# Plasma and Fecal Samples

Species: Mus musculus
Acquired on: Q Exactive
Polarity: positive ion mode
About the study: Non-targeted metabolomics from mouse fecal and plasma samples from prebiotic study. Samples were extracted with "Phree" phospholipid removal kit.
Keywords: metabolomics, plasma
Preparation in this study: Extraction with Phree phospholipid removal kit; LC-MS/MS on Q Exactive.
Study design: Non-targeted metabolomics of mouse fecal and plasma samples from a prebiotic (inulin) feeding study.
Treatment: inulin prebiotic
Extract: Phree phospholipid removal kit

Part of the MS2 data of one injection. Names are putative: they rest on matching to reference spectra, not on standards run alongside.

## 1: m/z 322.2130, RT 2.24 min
112.112	6	C7H14N+
129.139	6	C7H17N2+ (C10H11NO3 lost)
145.029	21	C9H5O2+ (C8H23N3O lost)
146.165	8	C7H20N3+ (C10H8O3 lost)
155.118	5	C8H15N2O+ (C9H13NO2 lost)
177.055	100	C10H9O3+ (C7H19N3 lost)
234.113	11	C13H16NO3+ (C4H12N2 lost)
248.128	17	C14H18NO3+ (C3H10N2 lost)
305.186	15	C17H25N2O3+ (NH3 lost)
322.213	99	precursor
C17H28N3O3+; most likely C17H27N3O3 as [M+H]+. No structure assigned. Likely class: Phenols.
Possible structures for C17H27N3O3 [M+H]+ (probability): COc1cc(C=CC(=O)NCCCCNCCCN)ccc1O (30%) | COc1cc(C=CC(=O)NCCCNCCCCN)ccc1O (in silico) (7%) | not listed (63%)

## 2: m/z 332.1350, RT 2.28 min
85.029	100	C4H5O2+
86.097	45
97.029	26	C5H5O2+
102.055	11
127.039	39	C6H7O3+
135.044	60	C8H7O2+ (C6H15NO6 lost)
145.050	55	C6H9O4+ (C8H13NO4 lost)
173.092	20
199.181	17
201.087	10
The ion is C14H22NO8+. Likely class: Organooxygen compounds.

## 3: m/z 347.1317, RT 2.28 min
144.081	2
167.068	4	C7H12NaO3+ (C6H12O6 lost)
185.043	5	C6H10NaO5+ (C7H14O4 lost)
185.079	20	C7H14NaO4+ (C6H10O5 lost)
203.053	9	C6H12NaO6+ (C7H12O3 lost)
285.131	7	C12H22NaO6+ (CH2O3 lost)
301.126	40	C12H22NaO7+ (CH2O2 lost)
315.134	1
329.119	1
347.131	100	precursor
C13H24NaO9+; most likely C13H24O9 as [M+Na]+. No structure assigned.
Possible structures for C13H24O9 [M+Na]+ (probability): O=C(O)C(O)CCCCCOC1OC(CO)C(O)C(O)C1O (in silico) (11%) | not listed (89%)

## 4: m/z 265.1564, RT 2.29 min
89.108	10	C4H13N2+ (C10H8O3 lost)
115.087	2
117.034	3
122.072	10
135.003	2
144.048	2
145.029	27	C9H5O2+ (C5H16N2O lost)
177.055	100	C10H9O3+ (C4H12N2 lost)
248.128	6	C14H18NO3+ (NH3 lost)
265.158	18	precursor
[M+H]+ of C14H20N2O3: Feruloylputrescine, COc1cc(C=CC(=O)NCCCCN)ccc1O, or an isomer much like it. Likely class: Cinnamic acids and derivatives.
Possible structures for C14H20N2O3 [M+H]+ (probability): Feruloylputrescine, COc1cc(C=CC(=O)NCCCCN)ccc1O (49%) | not listed (51%)

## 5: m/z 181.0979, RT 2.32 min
111.969	13
121.076	52	C7H9N2+ (C2H4O2 lost)
125.071	12	C6H9N2O+ (C3H4O lost)
133.076	54	C8H9N2+ (CH4O2 lost)
135.092	100	C8H11N2+ (CH2O2 lost)
140.068	11
145.076	38	C9H9N2+ (2 H2O lost)
153.102	11	C8H13N2O+ (CO lost)
163.087	92	C9H11N2O+ (H2O lost)
181.098	54	precursor
The ion is C9H13N2O2+.

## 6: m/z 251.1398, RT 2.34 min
84.081	7	C5H10N+ (C8H9NO3 lost)
88.076	9	C4H10NO+ (C9H9NO2 lost)
105.103	10	C4H13N2O+ (C9H6O2 lost)
119.050	5	C8H7O+ (C5H12N2O2 lost)
147.044	100	C9H7O2+ (C4H12N2O lost)
173.072	3
204.102	11	C12H14NO2+ (CH5NO lost)
233.095	4
233.129	20	C13H17N2O2+ (H2O lost)
251.138	30	precursor
C13H19N2O3+; most likely C13H18N2O3 as [M+H]+. No structure assigned. Likely class: Cinnamic acids and derivatives.
Possible structures for C13H18N2O3 [M+H]+ (probability): 1-Coumaroyl-2-hydroxyputrescine, NCCC(O)CNC(=O)C=Cc1ccc(O)cc1 (33%) | not listed (67%)

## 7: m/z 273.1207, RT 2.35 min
84.081	23	C5H10N+ (C8H8NNaO3 lost)
86.097	5	C5H12N+ (C8H6NNaO3 lost)
105.070	6	C8H9+ (C5H9N2NaO3 lost)
129.102	3	C6H13N2O+ (C7H5NaO2 lost)
130.087	14	C6H12NO2+ (C7H6NNaO lost)
144.138	2
209.129	2	C11H17N2O2+ (C2HNaO lost)
210.186	5
256.190	2
273.121	100	precursor
C13H18N2NaO3+; most likely C13H18N2O3 as [M+Na]+. No structure assigned. Likely class: Cinnamic acids and derivatives. Another ion of the same compound would help confirm this.

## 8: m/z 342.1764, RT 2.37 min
85.029	6	C4H5O2+
97.029	1
99.081	12	C6H11O+
109.065	1
117.091	100	C6H13O2+
127.039	2
127.076	3
144.081	1
145.050	2
163.097	10	C7H15O4+ (C6H13NO5 lost)
C13H28NO9+; most likely C13H24O9 as [M+NH4]+. No structure assigned. Likely class: Fatty Acyls.

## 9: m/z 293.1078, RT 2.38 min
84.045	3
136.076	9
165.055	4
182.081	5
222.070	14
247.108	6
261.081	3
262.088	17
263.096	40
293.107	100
No confident match or formula.

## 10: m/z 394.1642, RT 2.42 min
84.045	10	C4H6NO+
116.017	17	C4H6NOS+
130.050	19	C5H8NO3+
144.012	24	C5H6NO2S+
145.069	29	C7H13OS+
162.022	100	C5H8NO3S+
230.085	22	C10H16NO3S+ (C5H12N2O4 lost)
248.095	54	C10H18NO4S+ (C5H10N2O3 lost)
265.122	21	C10H21N2O4S+ (C5H7NO3 lost)
319.132	17	C13H23N2O5S+ (C2H5NO2 lost)
C15H28N3O7S+; most likely C15H27N3O7S as [M+H]+. No structure assigned. Likely class: Carboxylic acids and derivatives.
Possible structures for C15H27N3O7S [M+H]+ (probability): NC(CCC(=O)NC(CSCCCCCO)C(=O)NCC(=O)O)C(=O)O (28%) | CCCC(O)CSCC(NC(=O)CCC(N)C(=O)O)C(=O)NCC(=O)O (6%) | CC(C)(CCO)SCC(NC(=O)CCC(N)C(=O)O)C(=O)NCC(=O)O (4%) | not listed (62%)

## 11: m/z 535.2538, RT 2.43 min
84.045	17	C4H6NO+
101.071	21	C4H9N2O+
116.071	18	C5H10NO2+
136.076	100	C8H10NO+
181.097	35	C9H13N2O2+
226.119	45	C10H16N3O3+
227.103	42	C10H15N2O4+
275.103	14	C14H15N2O4+
292.129	35	C14H18N3O4+
420.187	12	C19H26N5O6+ (C5H9NO2 lost)
C24H35N6O8+; most likely C24H34N6O8 as [M+H]+. No structure assigned. Likely class: Polypeptides.
Possible structures for C24H34N6O8 [M+H]+ (probability): NC(=O)CCC(NC(=O)C(N)Cc1ccc(O)cc1)C(=O)NC(CCC(N)=O)C(=O)N1CCCC1C(=O)O (in silico) (21%) | not listed (79%)

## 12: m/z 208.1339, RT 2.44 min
84.960	22
102.971	2
105.034	10	C7H5O+ (C5H13NO lost)
125.987	6
143.997	6
147.044	2
149.060	100	C9H9O2+ (C3H9N lost)
149.107	9
162.055	8
208.133	14	precursor
The ion is C12H18NO2+.

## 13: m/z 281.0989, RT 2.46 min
88.040	3
120.066	10	C4H10NO3+ (C6H3N5O lost)
120.081	15
136.062	100	C5H6N5+ (C5H7NO4 lost)
162.041	80	C6H4N5O+ (C4H9NO3 lost)
166.086	8
175.087	3
200.071	6
235.109	5
281.100	15	precursor
C10H13N6O4+; most likely C10H12N6O4 as [M+H]+. No structure assigned.
Possible structures for C10H12N6O4 [M+H]+ (probability): 3-hydroxy-2-(7H-purin-6-ylcarbamoylamino)butanoic acid, CC(O)C(NC(=O)Nc1ncnc2nc[nH]c12)C(=O)O (47%) | not listed (53%)

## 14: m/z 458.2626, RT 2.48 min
84.045	51	C4H6NO+
86.097	71	C5H12N+
101.072	100	C4H9N2O+
116.071	19	C5H10NO2+
129.066	8	C5H9N2O2+
197.129	41	C10H17N2O2+
226.119	47	C10H16N3O3+
227.103	58	C10H15N2O4+
244.129	8	C10H18N3O4+
325.187	30	C15H25N4O4+ (C5H11NO3 lost)
C20H36N5O7+; most likely C20H35N5O7 as [M+H]+. No structure assigned.
Possible structures for C20H35N5O7 [M+H]+ (probability): CC(C)CC(N)C(=O)NC(C(=O)NC(CCC(N)=O)C(=O)N1CCCC1C(=O)O)C(C)O (in silico) (7%) | CCC(C)C(N)C(=O)NC(C(=O)NC(CCC(N)=O)C(=O)N1CCCC1C(=O)O)C(C)O (in silico) (4%) | not listed (89%)

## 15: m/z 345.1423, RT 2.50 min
84.081	27	C5H10N+
130.087	15	C6H12NO2+
143.032	27	C4H8NaO4+
175.119	64
183.090	25	C10H12N2Na+ (C6H10O5 lost)
225.100	100	C12H14N2NaO+ (C4H8O4 lost)
228.134	22
255.110	12	C13H16N2NaO2+ (C3H6O3 lost)
287.197	37
345.144	68	precursor
C16H22N2NaO5+; most likely C16H22N2O5 as [M+Na]+. No structure assigned. Another ion of the same compound would help confirm this.

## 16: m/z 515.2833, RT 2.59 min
86.097	69	C5H12N+
116.071	52	C5H10NO2+
157.134	100	C8H17N2O+
171.077	29	C7H11N2O3+
185.129	70	C9H17N2O2+
195.077	28	C9H11N2O3+
196.061	38	C9H10NO4+
216.098	68	C8H14N3O4+
268.165	25	C13H22N3O3+
382.209	27	C17H28N5O5+ (C5H11NO3 lost)
C22H39N6O8+; most likely C22H38N6O8 as [M+H]+. No structure assigned. Likely class: Polypeptides.
Possible structures for C22H38N6O8 [M+H]+ (probability): CC(C)CC(NC(=O)C(C)N)C(=O)NC(C(=O)NC(CC(N)=O)C(=O)N1CCCC1C(=O)O)C(C)O (in silico) (17%) | not listed (83%)

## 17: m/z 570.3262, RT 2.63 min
86.097	29	C5H12N+
130.050	12	C5H8NO3+
147.077	25	C5H11N2O3+
169.134	100	C9H17N2O+
197.129	83	C10H17N2O2+
244.093	19	C9H14N3O5+
261.120	29	C9H17N4O5+
310.213	11	C16H28N3O3+
424.256	10	C20H34N5O5+ (C5H10N2O3 lost)
570.326	28	precursor
C25H44N7O8+; most likely C25H43N7O8 as [M+H]+. No structure assigned. Likely class: Polypeptides.

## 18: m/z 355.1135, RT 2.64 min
81.034	17	C5H5O+
84.081	7	C5H10N+
86.097	7	C5H12N+
99.045	8	C5H7O2+
118.087	6	C5H12NO2+
130.065	37	C9H8N+
130.098	8
205.061	6	C10H9N2O3+ (C5H10O5 lost)
221.056	100	C10H9N2O4+ (C5H10O4 lost)
337.103	46	C15H17N2O7+ (H2O lost)
Ion C15H19N2O8+; neutral C15H18N2O8, RDBE 8; structure open.

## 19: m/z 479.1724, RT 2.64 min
84.081	2
136.076	2
140.069	3
179.070	3	C10H11O3+
245.065	3	C8H14NaO7+
305.084	11	C10H18NaO9+ (C8H14O4 lost)
317.122	4	C12H22NaO8+ (C6H10O5 lost)
347.095	14	C12H20NaO10+ (C6H12O3 lost)
365.106	31	C12H22NaO11+ (C6H10O2 lost)
479.174	100	precursor
C18H32NaO13+; most likely C18H32O13 as [M+Na]+. No structure assigned.
Possible structures for C18H32O13 [M+Na]+ (probability): CC(C)CC(OC1OC(COC2OC(CO)C(O)C(O)C2O)C(O)C(O)C1O)C(=O)O (in silico) (9%) | CC1OC(OC2C(O)C(CO)OC(O)C2OC2OC(CO)C(O)C(O)C2O)CCC1O (4%) | not listed (87%)

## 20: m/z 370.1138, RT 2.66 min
81.034	1
85.029	10	C4H5O2+
97.029	4
109.029	1
127.039	3
145.050	2
162.055	100	C9H8NO2+
190.050	31	C10H8NO3+ (C6H12O6 lost)
204.066	4
208.061	38	C10H10NO4+ (C6H10O5 lost)
The ion is C16H20NO9+. Likely class: Indoles and derivatives.

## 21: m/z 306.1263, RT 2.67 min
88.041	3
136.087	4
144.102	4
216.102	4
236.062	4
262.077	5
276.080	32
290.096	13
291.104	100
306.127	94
Unassigned.

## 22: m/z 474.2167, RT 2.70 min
85.029	100	C4H5O2+
86.097	12
87.081	15	C5H11O+
97.029	39	C5H5O2+
109.029	12	C6H5O2+
127.039	49	C6H7O3+
145.050	83	C6H9O4+
162.055	12	C9H8NO2+
163.060	20	C6H11O5+
345.131	18
C18H36NO13+; most likely C18H32O13 as [M+NH4]+. No structure assigned.

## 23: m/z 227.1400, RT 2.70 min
86.097	6	C5H12N+ (C6H7NO3 lost)
90.977	10
124.076	5	C7H10NO+ (C4H9NO2 lost)
137.107	7	C8H13N2+ (C3H6O3 lost)
149.108	37	C9H13N2+ (C2H6O3 lost)
163.123	21	C10H15N2+ (CH2O2 + H2O lost)
165.103	5	C9H13N2O+ (C2H6O2 lost)
191.118	53	C11H15N2O+ (2 H2O lost)
209.129	34	C11H17N2O2+ (H2O lost)
227.140	100	precursor
C11H19N2O3+; most likely C11H18N2O3 as [M+H]+. No structure assigned. Likely class: Diazines.
Possible structures for C11H18N2O3 [M+H]+ (probability): Cc1nc(C)c(CC(O)C(O)CO)nc1C (in silico) (12%) | not listed (88%)

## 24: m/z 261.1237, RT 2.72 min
98.061	18	C5H8NO+ (C9H9NO2 lost)
107.050	21	C7H7O+ (C7H10N2O2 lost)
136.076	98	C8H10NO+ (C6H7NO2 lost)
147.044	6	C9H7O2+ (C5H10N2O lost)
154.074	5
155.082	14	C7H11N2O2+ (C7H6O lost)
170.060	12
188.071	20
233.129	10	C13H17N2O2+ (CO lost)
261.124	100	precursor
Level 3: C14H16N2O3 | [M+H]+ | cyclo(tyrosyl-prolyl) or isomer | c1cc(CC2N=C(O)C3CCCN3C2=O)ccc1O

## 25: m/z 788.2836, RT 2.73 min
85.029	60	C4H5O2+
97.029	23	C5H5O2+
99.045	16	C5H7O2+
103.040	66	C4H7O3+
127.039	100	C6H7O3+
145.050	75	C6H9O4+
163.060	57	C6H11O5+
271.082	22	C12H15O7+
289.092	16	C12H17O8+
307.103	21	C12H19O9+
C31H50NO22+; most likely C31H46O22 as [M+NH4]+. No structure assigned. Likely class: Saccharolipids.

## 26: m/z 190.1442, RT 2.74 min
88.040	21	C3H6NO2+ (C6H14O lost)
95.086	30	C7H11+ (C2H9NO3 lost)
112.113	69	C7H14N+ (C2H6O3 lost)
126.128	11	C8H16N+ (CH2O2 + H2O lost)
130.123	100	C7H16NO+ (C2H4O2 lost)
137.096	9	C9H13O+ (2 H2O + NH3 lost)
144.102	45	C7H14NO2+ (C2H6O lost)
154.123	12	C9H16NO+ (2 H2O lost)
172.133	48	C9H18NO2+ (H2O lost)
190.144	25	precursor
C9H20NO3+; most likely C9H19NO3 as [M+H]+. No structure assigned. Likely class: Carboxylic acids and derivatives.
Possible structures for C9H19NO3 [M+H]+ (probability): CCCCCC(O)C(N)CC(=O)O (in silico) (12%) | CCCCC(O)CC(N)CC(=O)O (in silico) (5%) | not listed (83%)

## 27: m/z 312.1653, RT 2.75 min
81.034	4	C5H5O+
85.029	100	C4H5O2+
87.081	8	C5H11O+
91.040	9	C3H7O3+
97.029	27	C5H5O2+
99.045	5	C5H7O2+
109.029	10	C6H5O2+
127.039	39	C6H7O3+ (C6H19NO5 lost)
145.050	59	C6H9O4+ (C6H17NO4 lost)
163.060	10	C6H11O5+ (C6H15NO3 lost)
C12H26NO8+; most likely C12H22O8 as [M+NH4]+. No structure assigned.

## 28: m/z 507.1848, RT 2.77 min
85.029	8	C4H5O2+
97.029	2	C5H5O2+
120.045	10	C7H6NO+
127.039	3	C6H7O3+
145.050	5	C6H9O4+
148.039	100	C8H6NO2+
164.034	9
165.038	6
166.050	44	C8H8NO3+
182.045	2
Level 3: related to the [M+NH4]+ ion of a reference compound, NC(=O)C(OC1OC(COC2OC(CO)C(O)C(O)C2O)C(O)C(O)C1O)c1ccccc1, with +O -H2 (+13.9793 Da). (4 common, 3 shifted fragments) Likely C20H27NO13, observed as [M+NH4]+. Reads as CH2 oxidized to a carbonyl. The formula is firmer than the structure.

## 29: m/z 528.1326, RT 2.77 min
185.042	4	C6H10NaO5+
186.016	5	C8H5NNaO3+
201.037	4	C6H10NaO6+
203.053	5	C6H12NaO6+
259.079	5	C9H16NaO7+
305.085	3	C10H18NaO9+
347.095	45	C12H20NaO10+ (C8H7NO4 lost)
365.106	18	C12H22NaO11+ (C8H5NO3 lost)
393.101	4	C13H22NaO12+ (C7H5NO2 lost)
528.132	100	precursor
C20H27NNaO14+; most likely C20H27NO14 as [M+Na]+. No structure assigned. Likely class: Benzoxazines.
Possible structures for C20H27NO14 [M+Na]+ (probability): DIBOA + O-Hex-Hex, O=C1C(OC2OC(CO)C(OC3OC(CO)C(O)C(O)C3O)C(O)C2O)Oc2ccccc2N1O (20%) | O=C1C(OC2OC(COC3OC(CO)C(O)C(O)C3O)C(O)C(O)C2O)Oc2ccccc2N1O (in silico) (8%) | not listed (72%)

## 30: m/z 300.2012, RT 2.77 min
86.097	12
89.060	100	C4H9O2+
116.071	29
133.086	61	C6H13O3+ (C6H17NO4 lost)
157.134	13
177.112	18
195.123	4	C8H19O5+ (C4H11NO2 lost)
197.129	3
239.149	4
283.175	52	C12H27O7+ (NH3 lost)
The ion is C12H30NO7+. Likely class: Organooxygen compounds.
